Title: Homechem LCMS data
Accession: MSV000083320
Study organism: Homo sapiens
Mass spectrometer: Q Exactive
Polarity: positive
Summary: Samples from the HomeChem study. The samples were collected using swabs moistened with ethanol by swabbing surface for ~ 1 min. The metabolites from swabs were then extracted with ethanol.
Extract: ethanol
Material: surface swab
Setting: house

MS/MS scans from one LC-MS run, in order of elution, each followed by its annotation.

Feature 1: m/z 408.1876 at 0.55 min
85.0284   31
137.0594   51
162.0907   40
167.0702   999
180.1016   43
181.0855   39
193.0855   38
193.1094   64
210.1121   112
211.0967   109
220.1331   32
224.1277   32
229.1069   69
Fragments: 229.1069 C11H17O5+, 211.0967 C11H15O4+, 210.1121 C11H16NO3+, 180.1016 C10H14NO2+, 167.0702 C9H11O3+, 137.0594 C8H9O2+. Likely formula C17H26O10 ([M+NH4]+, ion C17H30NO10+).
Chance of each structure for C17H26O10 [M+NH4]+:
  COc1cc(CC(O)CO)cc(OC)c1OC1OC(CO)C(O)C(O)C1O 0.52
  Todatriol glucoside, COc1cc(CC(O)COC2OC(CO)C(O)C(O)C2O)cc(O)c1OC 0.10
  COc1cc(CC(O)COC2OC(CO)C(O)C(O)C2O)cc(OC)c1O 0.06
  not listed 0.32

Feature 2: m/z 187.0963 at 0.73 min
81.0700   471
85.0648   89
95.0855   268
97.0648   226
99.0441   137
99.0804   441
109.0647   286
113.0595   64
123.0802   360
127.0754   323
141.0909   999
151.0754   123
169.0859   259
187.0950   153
Peaks explained: 141.0909 C8H13O2+, 127.0754 C7H11O2+, 123.0802 C8H11O+, 109.0647 C7H9O+, 99.0804 C6H11O+, 81.0700 C6H9+. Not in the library, but it fragments like Hydroxyphenyllactic acid (O=C(O)C(O)Cc1ccc(O)cc1) offset by +4.0313 = +H4. So [M+H]+ of C9H14O4. The scaffold is a hypothesis.

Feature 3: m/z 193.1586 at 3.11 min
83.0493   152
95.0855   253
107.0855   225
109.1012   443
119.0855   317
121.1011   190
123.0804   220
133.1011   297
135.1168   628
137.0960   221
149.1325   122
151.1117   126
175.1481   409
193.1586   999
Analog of alpha-Cyperone (C=C(C)C1C=C2C(C)C(=O)CCC2(C)CC1); mass difference -26.0157, -C2H2. Likely C13H20O, observed as [M+H]+. Probably C2H2 fewer; the site is not known. Treat the relationship as a lead only.

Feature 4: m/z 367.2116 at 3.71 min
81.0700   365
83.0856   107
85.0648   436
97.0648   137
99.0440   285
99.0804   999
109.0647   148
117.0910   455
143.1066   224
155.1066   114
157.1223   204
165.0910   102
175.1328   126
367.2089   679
Unassigned.

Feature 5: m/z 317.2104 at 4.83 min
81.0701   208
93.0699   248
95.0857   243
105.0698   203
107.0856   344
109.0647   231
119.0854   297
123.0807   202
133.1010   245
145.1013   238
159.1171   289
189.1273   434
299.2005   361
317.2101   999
The ion is C18H30NaO3+. This ion alone may not settle the call.

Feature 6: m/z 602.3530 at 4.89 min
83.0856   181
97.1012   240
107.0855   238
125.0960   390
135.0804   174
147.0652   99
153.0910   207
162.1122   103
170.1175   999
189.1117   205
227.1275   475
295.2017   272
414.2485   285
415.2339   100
Main product ions: 227.1275 C12H19O4+, 170.1175 C9H16NO2+, 125.0960 C8H13O+. Tentative composition C30H52NO11+.

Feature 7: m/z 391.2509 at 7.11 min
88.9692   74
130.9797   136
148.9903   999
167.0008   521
Fragment formulas: 167.0008 C4H7O5S+, 148.9903 C4H5O4S+, 130.9797 C4H3O3S+. Likely formula C20H38O5S ([M+H]+, ion C20H39O5S+).
Chance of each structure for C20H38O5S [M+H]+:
  CCCCC(CC)COC(=O)CS(=O)CC(=O)OCC(CC)CCCC (in silico) 0.13
  bis(2-ethylhexyl) 2-hydroxysulfanylbutanedioate, CCCCC(CC)COC(=O)CC(SO)C(=O)OCC(CC)CCCC 0.04
  not listed 0.83

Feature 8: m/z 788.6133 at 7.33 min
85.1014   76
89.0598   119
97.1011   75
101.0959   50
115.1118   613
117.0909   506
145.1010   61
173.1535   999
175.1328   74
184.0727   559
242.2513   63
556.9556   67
Fragments: 184.0727 C5H15NO4P+, 173.1535 C10H21O2+, 117.0909 C6H13O2+, 115.1118 C7H15O+, 97.1011 C7H13+, 85.1014 C6H13+. [M+H]+ of PC 36:1, C44H86NO8P (rule-based lipid annotation). Only the total of carbons and double bonds is known.

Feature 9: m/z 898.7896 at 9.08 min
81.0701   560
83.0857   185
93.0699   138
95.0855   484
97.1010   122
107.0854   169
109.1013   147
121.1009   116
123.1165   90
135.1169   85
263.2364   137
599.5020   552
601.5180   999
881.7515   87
Fragment formulas: 601.5180 C39H69O4+, 599.5020 C39H67O4+, 107.0854 C8H11+, 95.0855 C7H11+, 83.0857 C6H11+, 81.0701 C6H9+. Level 3: TG 54:5 | C57H100O6 | [M+NH4]+. Sum composition; the individual chains are not resolved.
